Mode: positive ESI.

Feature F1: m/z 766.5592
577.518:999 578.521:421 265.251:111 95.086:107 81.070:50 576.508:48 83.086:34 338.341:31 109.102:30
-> PG 34:1, C40H77O10P, [M+NH4]+; phosphatidylglycerol (or its isomer BMP) by its class-specific fragments. RT 24.4 min.
Assigned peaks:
  81.070: C6H9+
  95.086: C7H11+

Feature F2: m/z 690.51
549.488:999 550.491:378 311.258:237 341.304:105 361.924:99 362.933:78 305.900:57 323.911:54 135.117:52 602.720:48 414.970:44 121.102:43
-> Fragments are those of a phosphatidylethanolamine. Mass fits PE 32:1, C37H72NO8P, as [M+H]+. Only the total of carbons and double bonds is known. RT 24.8 min.
Assigned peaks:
  121.102: C9H13+
  135.117: C10H15+
  549.488: C35H65O4+

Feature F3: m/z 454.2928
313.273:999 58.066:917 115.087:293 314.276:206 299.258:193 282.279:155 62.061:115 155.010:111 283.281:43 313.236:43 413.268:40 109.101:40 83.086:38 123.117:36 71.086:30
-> lysophosphatidylethanolamine; LPE 16:0; C21H44NO7P; [M+H]+. RT 24.2 min.
Assigned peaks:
  58.066: C3H8N+
  62.061: C2H8NO+
  155.010: C3H8O5P+

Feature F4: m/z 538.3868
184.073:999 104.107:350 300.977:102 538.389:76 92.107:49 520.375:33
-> Lipid: LPC 19:0 (C27H56NO7P, [M+H]+). The spectrum gives chain length, not branching or attachment site. RT 24.5 min.
Assigned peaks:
  104.107: C5H14NO+
  184.073: C5H15NO4P+
  538.389: C27H57NO7P+ (precursor)

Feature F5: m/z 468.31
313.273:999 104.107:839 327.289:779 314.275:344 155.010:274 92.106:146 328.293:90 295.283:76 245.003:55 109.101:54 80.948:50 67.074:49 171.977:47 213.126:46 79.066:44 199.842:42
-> Level 3: LPE 17:0 | C22H46NO7P | [M+H]+. RT 24.6 min.
Assigned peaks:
  109.101: C8H13+
  155.010: C3H8O5P+
  213.126: C8H22O4P+

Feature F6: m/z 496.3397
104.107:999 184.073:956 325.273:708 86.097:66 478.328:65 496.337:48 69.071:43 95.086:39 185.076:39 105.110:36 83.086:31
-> Fragments are those of a lysophosphatidylcholine. Mass fits LPC 16:0, C24H50NO7P, as [M+H]+. RT 24.6 min.
Assigned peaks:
  69.071: C5H9+
  86.097: C5H12N+
  104.107: C5H14NO+
  184.073: C5H15NO4P+
  496.337: C24H51NO7P+ (precursor)

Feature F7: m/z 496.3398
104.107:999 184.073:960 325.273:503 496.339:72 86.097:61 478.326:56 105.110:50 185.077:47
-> [M+H]+ of LPC 16:0, C24H50NO7P (rule-based lipid annotation). Branching and the place of the chain on the backbone are not determined. RT 24.3 min.
Assigned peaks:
  86.097: C5H12N+
  104.107: C5H14NO+
  184.073: C5H15NO4P+
  496.339: C24H51NO7P+ (precursor)

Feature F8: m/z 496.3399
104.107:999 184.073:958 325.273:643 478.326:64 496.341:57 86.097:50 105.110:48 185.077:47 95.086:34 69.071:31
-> Fragments are those of a lysophosphatidylcholine. Mass fits LPC 16:0, C24H50NO7P, as [M+H]+. RT 24.5 min.
Assigned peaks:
  86.097: C5H12N+
  104.107: C5H14NO+
  184.073: C5H15NO4P+
  496.341: C24H51NO7P+ (precursor)

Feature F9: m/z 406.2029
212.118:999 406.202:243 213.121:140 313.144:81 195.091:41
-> No annotation. RT 24.0 min.

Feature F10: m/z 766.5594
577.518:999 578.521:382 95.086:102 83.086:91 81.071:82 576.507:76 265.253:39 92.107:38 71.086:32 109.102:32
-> Level 3: PG 34:1 | C40H77O10P | [M+NH4]+. RT 24.2 min.
Assigned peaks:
  81.071: C6H9+
  83.086: C6H11+
  95.086: C7H11+

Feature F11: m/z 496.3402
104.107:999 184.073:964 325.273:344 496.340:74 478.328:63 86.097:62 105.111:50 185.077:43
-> Fragments are those of a lysophosphatidylcholine. Mass fits LPC 16:0, C24H50NO7P, as [M+H]+. RT 24.1 min.
Assigned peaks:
  86.097: C5H12N+
  104.107: C5H14NO+
  184.073: C5H15NO4P+
  496.340: C24H51NO7P+ (precursor)

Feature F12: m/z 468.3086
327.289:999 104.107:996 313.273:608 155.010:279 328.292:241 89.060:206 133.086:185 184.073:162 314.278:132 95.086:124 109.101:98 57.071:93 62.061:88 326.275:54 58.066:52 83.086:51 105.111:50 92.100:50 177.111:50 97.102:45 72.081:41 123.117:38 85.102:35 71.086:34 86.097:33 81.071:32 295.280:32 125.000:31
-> The ion is best explained as C22H47NO7P+. RT 24.1 min.
Assigned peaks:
  57.071: C4H9+
  58.066: C3H8N+
  62.061: C2H8NO+
  72.081: C4H10N+
  83.086: C6H11+
  89.060: C4H9O2+
  95.086: C7H11+
  97.102: C7H13+
  104.107: C5H14NO+
  109.101: C8H13+
  133.086: C6H13O3+
  155.010: C3H8O5P+
  184.073: C5H15NO4P+

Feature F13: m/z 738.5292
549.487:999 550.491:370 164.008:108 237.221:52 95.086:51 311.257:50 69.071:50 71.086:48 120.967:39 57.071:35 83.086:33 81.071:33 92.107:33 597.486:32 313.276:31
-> PG 32:1, C38H73O10P, [M+NH4]+; phosphatidylglycerol (or its isomer BMP) by its class-specific fragments. Sum composition; the individual chains are not resolved. RT 24.1 min.
Assigned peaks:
  69.071: C5H9+
  71.086: C5H11+
  95.086: C7H11+
  237.221: C16H29O+

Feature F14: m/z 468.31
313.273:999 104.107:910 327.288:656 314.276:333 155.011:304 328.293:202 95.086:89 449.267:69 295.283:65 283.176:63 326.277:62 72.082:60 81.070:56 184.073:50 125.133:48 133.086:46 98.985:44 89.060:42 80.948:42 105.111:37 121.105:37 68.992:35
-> lysophosphatidylethanolamine; LPE 17:0; C22H46NO7P; [M+H]+. RT 24.4 min.
Assigned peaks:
  72.082: C4H10N+
  81.070: C6H9+
  89.060: C4H9O2+
  95.086: C7H11+
  98.985: H4O4P+
  125.133: C9H17+
  133.086: C6H13O3+
  155.011: C3H8O5P+

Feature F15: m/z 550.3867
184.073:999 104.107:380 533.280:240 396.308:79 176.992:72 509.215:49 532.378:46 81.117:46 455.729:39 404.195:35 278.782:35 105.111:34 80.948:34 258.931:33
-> [M+H]+ of LPC 20:1, C28H56NO7P (rule-based lipid annotation). RT 24.5 min.
Assigned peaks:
  104.107: C5H14NO+
  184.073: C5H15NO4P+
  532.378: C28H55NO6P+ (loss of H2O)

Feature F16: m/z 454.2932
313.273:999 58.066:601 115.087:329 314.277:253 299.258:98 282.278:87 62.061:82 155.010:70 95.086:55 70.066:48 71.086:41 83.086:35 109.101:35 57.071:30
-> [M+H]+ of LPE 16:0, C21H44NO7P (rule-based lipid annotation). RT 24.0 min.
Assigned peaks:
  58.066: C3H8N+
  62.061: C2H8NO+
  70.066: C4H8N+
  71.086: C5H11+
  95.086: C7H11+
  155.010: C3H8O5P+
  299.258: C18H35O3+

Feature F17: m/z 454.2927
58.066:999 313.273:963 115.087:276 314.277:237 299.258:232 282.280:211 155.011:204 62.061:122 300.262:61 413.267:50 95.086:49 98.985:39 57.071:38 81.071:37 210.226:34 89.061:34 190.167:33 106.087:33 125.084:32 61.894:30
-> lysophosphatidylethanolamine; LPE 16:0; C21H44NO7P; [M+H]+. RT 24.5 min.
Assigned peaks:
  58.066: C3H8N+
  62.061: C2H8NO+
  95.086: C7H11+
  155.011: C3H8O5P+
  282.280: C18H36NO+
  299.258: C18H35O3+
  413.267: C19H42O7P+ (loss of C2H3N)

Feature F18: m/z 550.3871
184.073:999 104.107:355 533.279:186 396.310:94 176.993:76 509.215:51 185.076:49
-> Fragments are those of a lysophosphatidylcholine. Mass fits LPC 20:1, C28H56NO7P, as [M+H]+. RT 24.1 min.
Assigned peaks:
  104.107: C5H14NO+
  184.073: C5H15NO4P+

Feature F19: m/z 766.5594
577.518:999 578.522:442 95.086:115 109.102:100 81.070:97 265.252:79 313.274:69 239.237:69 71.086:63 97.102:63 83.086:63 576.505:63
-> [M+NH4]+ of PG 34:1, C40H77O10P (rule-based lipid annotation). RT 24.0 min.
Assigned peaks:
  71.086: C5H11+
  81.070: C6H9+
  83.086: C6H11+
  95.086: C7H11+
  97.102: C7H13+
  109.102: C8H13+
  313.274: C19H37O3+

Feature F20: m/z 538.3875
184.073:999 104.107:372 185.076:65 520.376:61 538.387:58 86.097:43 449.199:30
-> lysophosphatidylcholine; LPC 19:0; C27H56NO7P; [M+H]+. RT 24.0 min.
Assigned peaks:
  86.097: C5H12N+
  104.107: C5H14NO+
  184.073: C5H15NO4P+
  520.376: C27H55NO6P+ (loss of H2O)
  538.387: C27H57NO7P+ (precursor)

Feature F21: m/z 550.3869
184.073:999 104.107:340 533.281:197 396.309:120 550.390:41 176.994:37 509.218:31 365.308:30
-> Fragments are those of a lysophosphatidylcholine. Mass fits LPC 20:1, C28H56NO7P, as [M+H]+. RT 24.3 min.
Assigned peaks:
  104.107: C5H14NO+
  184.073: C5H15NO4P+
  550.390: C28H57NO7P+ (precursor)

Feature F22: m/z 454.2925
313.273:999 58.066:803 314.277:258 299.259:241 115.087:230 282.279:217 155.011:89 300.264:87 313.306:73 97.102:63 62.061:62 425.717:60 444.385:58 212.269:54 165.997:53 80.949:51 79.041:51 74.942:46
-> Level 3: LPE 16:0 | C21H44NO7P | [M+H]+. RT 24.7 min.
Assigned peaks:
  58.066: C3H8N+
  62.061: C2H8NO+
  97.102: C7H13+
  155.011: C3H8O5P+
  299.259: C18H35O3+

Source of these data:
Sample origin: Theonella swinhoei
Mass spectrometer: Q Exactive
Preparation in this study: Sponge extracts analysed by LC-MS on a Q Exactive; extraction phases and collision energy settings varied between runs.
Material: sponge tissue
Data set: Theonella swinhoei (white chemotype)
